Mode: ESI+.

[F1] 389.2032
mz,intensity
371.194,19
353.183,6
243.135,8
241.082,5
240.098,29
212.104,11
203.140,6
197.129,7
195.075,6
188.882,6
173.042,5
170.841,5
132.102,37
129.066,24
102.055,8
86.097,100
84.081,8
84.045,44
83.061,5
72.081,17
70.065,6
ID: C16H29N4O7+; most likely C16H28N4O7 as [M+H]+. No structure assigned. Class: Carboxylic acids and derivatives. Observed at 0.8 min.
Assigned peaks: 70.065: C4H8N+; 72.081: C4H10N+; 83.061: C4H7N2+; 84.045: C4H6NO+; 84.081: C5H10N+; 86.097: C5H12N+; 102.055: C4H8NO2+; 129.066: C5H9N2O2+; 132.102: C6H14NO2+; 197.129: C10H17N2O2+; 203.140: C9H19N2O3+; 212.104: C9H14N3O3+; 240.098: C10H14N3O4+; 241.082: C10H13N2O5+; 243.135: C11H19N2O4+; 353.183: C16H25N4O5+ (loss of 2 H2O); 371.194: C16H27N4O6+ (loss of H2O)
Chance of each structure for C16H28N4O7 [M+H]+: 0.34 Gln-Glu-Leu, CC(C)CC(NC(=O)C(CCC(=O)O)NC(=O)C(N)CCC(N)=O)C(=O)O; 0.09 Gln-Glu-Ile, CCC(C)C(NC(=O)C(CCC(=O)O)NC(=O)C(N)CCC(N)=O)C(=O)O; 0.08 Glu-Gln-Leu, CC(C)CC(NC(=O)C(CCC(N)=O)NC(=O)C(N)CCC(=O)O)C(=O)O; 0.49 something else

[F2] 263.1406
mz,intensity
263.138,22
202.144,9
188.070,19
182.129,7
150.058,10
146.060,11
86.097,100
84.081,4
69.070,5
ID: Not annotated. Observed at 0.9 min.

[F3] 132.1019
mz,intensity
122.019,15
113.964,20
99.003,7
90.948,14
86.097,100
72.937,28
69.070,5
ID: C6H14NO2+; most likely C6H13NO2 as [M+H]+. No structure assigned. Class: Carboxylic acids and derivatives. Observed at 0.9 min.
Assigned peaks: 69.070: C5H9+ (loss of CH5NO2); 86.097: C5H12N+ (loss of CH2O2)
Chance of each structure for C6H13NO2 [M+H]+: 0.29 Leucine, CC(C)CC(N)C(=O)O; 0.12 Isoleucine, CCC(C)C(N)C(=O)O; 0.05 Norleucine, CCCCC(N)C(=O)O; 0.54 something else

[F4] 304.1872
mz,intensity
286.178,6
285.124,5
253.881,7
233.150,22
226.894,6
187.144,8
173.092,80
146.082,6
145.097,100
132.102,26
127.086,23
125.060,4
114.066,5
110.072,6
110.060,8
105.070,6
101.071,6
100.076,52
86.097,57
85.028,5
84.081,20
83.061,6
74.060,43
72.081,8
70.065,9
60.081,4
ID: C13H26N3O5+; most likely C13H25N3O5 as [M+H]+. No structure assigned. Class: Polypeptides. Observed at 1.0 min.
Assigned peaks: 60.081: C3H10N+; 70.065: C4H8N+; 72.081: C4H10N+; 74.060: C3H8NO+; 83.061: C4H7N2+; 84.081: C5H10N+; 85.028: C4H5O2+; 86.097: C5H12N+; 100.076: C5H10NO+; 101.071: C4H9N2O+; 105.070: C8H9+; 110.060: C6H8NO+; 110.072: C5H8N3+; 114.066: C4H8N3O+; 125.060: C7H9O2+; 127.086: C6H11N2O+; 132.102: C6H14NO2+; 145.097: C6H13N2O2+; 146.082: C6H12NO3+; 173.092: C7H13N2O3+; 187.144: C9H19N2O2+; 233.150: C10H21N2O4+ (loss of C3H5NO)
Chance of each structure for C13H25N3O5 [M+H]+: 0.11 Ala-Thr-Leu, CC(C)CC(NC(=O)C(NC(=O)C(C)N)C(C)O)C(=O)O; 0.06 Thr-Ala-Leu, CC(C)CC(NC(=O)C(C)NC(=O)C(N)C(C)O)C(=O)O; 0.04 Ala-Thr-Ile, CCC(C)C(NC(=O)C(NC(=O)C(C)N)C(C)O)C(=O)O; 0.79 something else

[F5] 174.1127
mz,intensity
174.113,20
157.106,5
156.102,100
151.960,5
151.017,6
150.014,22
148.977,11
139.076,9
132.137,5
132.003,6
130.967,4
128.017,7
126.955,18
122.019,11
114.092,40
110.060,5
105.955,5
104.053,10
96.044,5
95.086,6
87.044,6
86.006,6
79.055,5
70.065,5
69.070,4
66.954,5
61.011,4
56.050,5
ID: Composition C8H16NO3+; not identified further. Observed at 1.0 min.
Assigned peaks: 56.050: C3H6N+; 69.070: C5H9+; 70.065: C4H8N+; 79.055: C6H7+ (loss of C2H9NO3); 87.044: C4H7O2+ (loss of C4H9NO); 95.086: C7H11+ (loss of CH5NO3); 96.044: C5H6NO+ (loss of C3H10O2); 110.060: C6H8NO+ (loss of C2H8O2); 114.092: C6H12NO+ (loss of C2H4O2); 139.076: C8H11O2+ (loss of H2O + NH3); 156.102: C8H14NO2+ (loss of H2O); 174.113: precursor
Chance of each structure for C8H15NO3 [M+H]+: 0.10 swainsonine, OC1CN2CCCC(O)C2C1O; 0.90 something else

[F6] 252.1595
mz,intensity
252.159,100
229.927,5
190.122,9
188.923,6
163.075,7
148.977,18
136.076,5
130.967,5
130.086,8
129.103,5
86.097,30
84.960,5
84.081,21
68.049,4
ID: Composition C14H22NO3+; not identified further. Observed at 1.0 min.
Assigned peaks: 68.049: C4H6N+; 84.081: C5H10N+; 86.097: C5H12N+; 130.086: C6H12NO2+; 136.076: C8H10NO+; 163.075: C10H11O2+ (loss of C4H11NO); 190.122: C12H16NO+ (loss of C2H6O2); 252.159: precursor

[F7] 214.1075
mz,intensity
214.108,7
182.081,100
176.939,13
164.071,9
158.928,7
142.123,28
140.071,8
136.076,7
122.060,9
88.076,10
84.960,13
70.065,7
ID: C10H16NO4+; most likely C10H15NO4 as [M+H]+. No structure assigned. Observed at 1.1 min.
Assigned peaks: 70.065: C4H8N+; 88.076: C4H10NO+; 122.060: C7H8NO+ (loss of C3H8O3); 136.076: C8H10NO+ (loss of C2H6O3); 140.071: C7H10NO2+ (loss of C3H6O2); 142.123: C8H16NO+ (loss of C2O3); 164.071: C9H10NO2+ (loss of CH6O2); 182.081: C9H12NO3+ (loss of CH4O); 214.108: precursor

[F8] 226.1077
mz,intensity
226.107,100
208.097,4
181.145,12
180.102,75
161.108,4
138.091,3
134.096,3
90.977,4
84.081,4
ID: C11H16NO4+; most likely C11H15NO4 as [M+H]+. No structure assigned. Class: Carboxylic acids and derivatives. Observed at 1.1 min.
Assigned peaks: 84.081: C5H10N+; 134.096: C9H12N+ (loss of C2H4O4); 138.091: C8H12NO+ (loss of C3H4O3); 180.102: C10H14NO2+ (loss of CH2O2); 208.097: C11H14NO3+ (loss of H2O); 226.107: precursor

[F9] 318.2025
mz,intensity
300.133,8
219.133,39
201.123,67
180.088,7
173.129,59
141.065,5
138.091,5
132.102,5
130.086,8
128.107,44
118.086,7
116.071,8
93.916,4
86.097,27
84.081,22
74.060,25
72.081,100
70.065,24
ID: C14H28N3O5+; most likely C14H27N3O5 as [M+H]+. No structure assigned. Observed at 1.2 min.
Assigned peaks: 70.065: C4H8N+; 72.081: C4H10N+; 74.060: C3H8NO+; 84.081: C5H10N+; 86.097: C5H12N+; 116.071: C5H10NO2+; 118.086: C5H12NO2+; 128.107: C7H14NO+; 130.086: C6H12NO2+; 132.102: C6H14NO2+; 138.091: C8H12NO+; 141.065: C6H9N2O2+; 173.129: C8H17N2O2+; 180.088: C6H14NO5+; 201.123: C9H17N2O3+; 219.133: C9H19N2O4+ (loss of C5H9NO)
Chance of each structure for C14H27N3O5 [M+H]+: 0.49 Val-Thr-Val, CC(C)C(N)C(=O)NC(C(=O)NC(C(=O)O)C(C)C)C(C)O; 0.51 something else

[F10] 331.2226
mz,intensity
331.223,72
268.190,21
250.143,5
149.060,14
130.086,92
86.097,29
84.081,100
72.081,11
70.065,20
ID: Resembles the [M+H]+ spectrum of Lys-C8:0 (CCCCCCCC(=O)NC(CCCCN)C(=O)O, m/z 273.2173); the precursor differs by +C2H2O2. Ion C16H31N2O5+, neutral C16H30N2O5. Treat the relationship as a lead only. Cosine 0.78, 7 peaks. Observed at 1.2 min.
Assigned peaks: 70.065: C4H8N+; 72.081: C4H10N+; 84.081: C5H10N+; 86.097: C5H12N+; 130.086: C6H12NO2+; 268.190: C15H26NO3+ (loss of CH5NO2); 331.223: precursor

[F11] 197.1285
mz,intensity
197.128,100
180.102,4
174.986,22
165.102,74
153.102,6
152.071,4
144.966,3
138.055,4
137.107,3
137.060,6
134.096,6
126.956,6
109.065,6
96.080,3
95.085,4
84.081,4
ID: Composition C10H17N2O2+; not identified further. Observed at 1.2 min.
Assigned peaks: 84.081: C5H10N+; 95.085: C7H11+; 96.080: C6H10N+; 109.065: C7H9O+ (loss of C3H8N2O); 134.096: C9H12N+ (loss of CH5NO2); 137.060: C8H9O2+ (loss of C2H8N2); 137.107: C8H13N2+ (loss of C2H4O2); 138.055: C7H8NO2+ (loss of C3H9N); 152.071: C8H10NO2+ (loss of C2H7N); 153.102: C8H13N2O+ (loss of C2H4O); 165.102: C9H13N2O+ (loss of CH4O); 180.102: C10H14NO2+ (loss of NH3); 197.128: precursor

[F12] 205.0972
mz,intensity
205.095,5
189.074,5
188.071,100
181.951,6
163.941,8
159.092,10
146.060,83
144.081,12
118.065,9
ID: Tryptophan, C11H12N2O2, [M+H]+, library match (level 2). SMILES NC(Cc1c[nH]c2ccccc12)C(=O)O Alternative with the same formula: O=C(O)CNCc1c[nH]c2ccccc12. Compound class: Indoles and derivatives. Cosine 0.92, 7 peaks. Observed at 1.3 min.
Assigned peaks: 118.065: C8H8N+ (loss of C3H5NO2); 144.081: C10H10N+ (loss of CH3NO2); 146.060: C9H8NO+ (loss of C2H5NO); 159.092: C10H11N2+ (loss of CH2O2); 188.071: C11H10NO2+ (loss of NH3); 205.095: precursor

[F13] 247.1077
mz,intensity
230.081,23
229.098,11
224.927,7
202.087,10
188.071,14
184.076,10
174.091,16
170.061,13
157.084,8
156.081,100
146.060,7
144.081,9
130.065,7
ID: C13H15N2O3+; most likely C13H14N2O3 as [M+H]+. No structure assigned. Observed at 1.3 min.
Assigned peaks: 130.065: C9H8N+; 144.081: C10H10N+; 146.060: C9H8NO+; 156.081: C11H10N+ (loss of C2H5NO3); 170.061: C11H8NO+ (loss of C2H7NO2); 174.091: C11H12NO+ (loss of C2H3NO2); 184.076: C12H10NO+ (loss of CH5NO2); 188.071: C11H10NO2+ (loss of C2H5NO); 202.087: C12H12NO2+ (loss of CH3NO); 229.098: C13H13N2O2+ (loss of H2O); 230.081: C13H12NO3+ (loss of NH3)
Chance of each structure for C13H14N2O3 [M+H]+: 0.43 O=C(O)C1Cc2c([nH]c3ccccc23)C(CO)N1; 0.04 2-amino-5-(1H-indol-3-yl)-4-oxopentanoic acid, NC(CC(=O)Cc1c[nH]c2ccccc12)C(=O)O; 0.53 something else

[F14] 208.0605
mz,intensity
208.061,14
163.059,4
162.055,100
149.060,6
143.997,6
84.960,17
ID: C10H10NO4+; most likely C10H9NO4 as [M+H]+. No structure assigned. Observed at 1.3 min.
Assigned peaks: 149.060: C9H9O2+ (loss of CHNO2); 162.055: C9H8NO2+ (loss of CH2O2); 208.061: precursor

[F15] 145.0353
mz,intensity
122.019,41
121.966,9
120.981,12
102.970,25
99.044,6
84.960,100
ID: No confident match or formula. Observed at 1.5 min.

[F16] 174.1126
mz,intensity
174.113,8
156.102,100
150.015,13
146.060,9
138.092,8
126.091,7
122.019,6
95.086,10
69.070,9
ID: Composition C8H16NO3+; not identified further. Observed at 1.5 min.
Assigned peaks: 69.070: C5H9+; 95.086: C7H11+ (loss of CH5NO3); 126.091: C7H12NO+ (loss of CH4O2); 138.092: C8H12NO+ (loss of 2 H2O); 156.102: C8H14NO2+ (loss of H2O); 174.113: precursor

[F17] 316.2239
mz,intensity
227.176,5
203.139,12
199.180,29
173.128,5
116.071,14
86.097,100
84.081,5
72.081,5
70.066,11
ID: C15H30N3O4+; most likely C15H29N3O4 as [M+H]+. No structure assigned. Observed at 1.6 min.
Assigned peaks: 70.066: C4H8N+; 72.081: C4H10N+; 84.081: C5H10N+; 86.097: C5H12N+; 116.071: C5H10NO2+; 173.128: C8H17N2O2+; 199.180: C11H23N2O+; 203.139: C9H19N2O3+; 227.176: C12H23N2O2+ (loss of C3H7NO2)

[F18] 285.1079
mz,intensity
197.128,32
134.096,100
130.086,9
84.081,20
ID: Formula C12H16N2O6 ([M+H]+), rings plus double bonds: 6. No structure assigned. Observed at 1.6 min.
Assigned peaks: 84.081: C5H10N+; 130.086: C6H12NO2+; 134.096: C9H12N+; 197.128: C10H17N2O2+ (loss of C2O4)

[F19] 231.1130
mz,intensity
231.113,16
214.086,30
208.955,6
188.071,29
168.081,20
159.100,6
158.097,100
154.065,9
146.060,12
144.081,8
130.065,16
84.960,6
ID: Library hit: Tetrahydroharman-3-carboxylic acid; C13H14N2O2; [M+H]+; CC1NC(C(=O)O)Cc2c1[nH]c1ccccc21. (Alkaloids and derivatives > Harmala alkaloids). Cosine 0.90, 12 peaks. Observed at 1.7 min.
Assigned peaks: 130.065: C9H8N+ indolylmethyl (quinolinium); 144.081: C10H10N+ (loss of C3H5NO2); 146.060: C9H8NO+ (loss of C4H7NO); 154.065: C11H8N+ (loss of C2H7NO2); 158.097: C11H12N+ (loss of C2H3NO2); 168.081: C12H10N+ (loss of CH5NO2); 188.071: C11H10NO2+ (loss of C2H5N); 214.086: C13H12NO2+ (loss of NH3); 231.113: precursor

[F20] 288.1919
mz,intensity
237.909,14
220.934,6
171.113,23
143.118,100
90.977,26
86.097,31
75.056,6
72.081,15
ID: C13H26N3O4+; most likely C13H25N3O4 as [M+H]+. No structure assigned. Observed at 1.7 min.
Assigned peaks: 72.081: C4H10N+; 75.056: C2H7N2O+; 86.097: C5H12N+; 143.118: C7H15N2O+; 171.113: C8H15N2O2+
Chance of each structure for C13H25N3O4 [M+H]+: 0.17 Ala-Val-Val, CC(N)C(=O)NC(C(=O)NC(C(=O)O)C(C)C)C(C)C; 0.83 something else

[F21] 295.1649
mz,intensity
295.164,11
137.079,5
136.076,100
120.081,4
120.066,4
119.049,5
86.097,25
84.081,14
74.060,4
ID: H-Tyr-Ile-OH, CCC(C)C(NC(=O)C(N)Cc1ccc(O)cc1)C(=O)O or a close isomer (C15H22N2O4, [M+H]+). Class: Carboxylic acids and derivatives. Observed at 1.8 min.
Assigned peaks: 74.060: C3H8NO+; 84.081: C5H10N+; 86.097: C5H12N+; 119.049: C8H7O+; 120.066: C4H10NO3+; 120.081: C8H10N+; 136.076: C8H10NO+; 295.164: precursor
Chance of each structure for C15H22N2O4 [M+H]+: 0.16 H-Tyr-Ile-OH, CCC(C)C(NC(=O)C(N)Cc1ccc(O)cc1)C(=O)O; 0.09 H-Tyr-Leu-OH, CC(C)CC(NC(=O)C(N)Cc1ccc(O)cc1)C(=O)O; 0.75 something else

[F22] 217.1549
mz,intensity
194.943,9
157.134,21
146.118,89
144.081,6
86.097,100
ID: C10H21N2O3+; most likely C10H20N2O3 as [M+H]+. No structure assigned. Class: Carboxylic acids and derivatives. Observed at 1.8 min.
Assigned peaks: 86.097: C5H12N+; 146.118: C7H16NO2+ (loss of C3H5NO); 157.134: C8H17N2O+ (loss of C2H4O2)
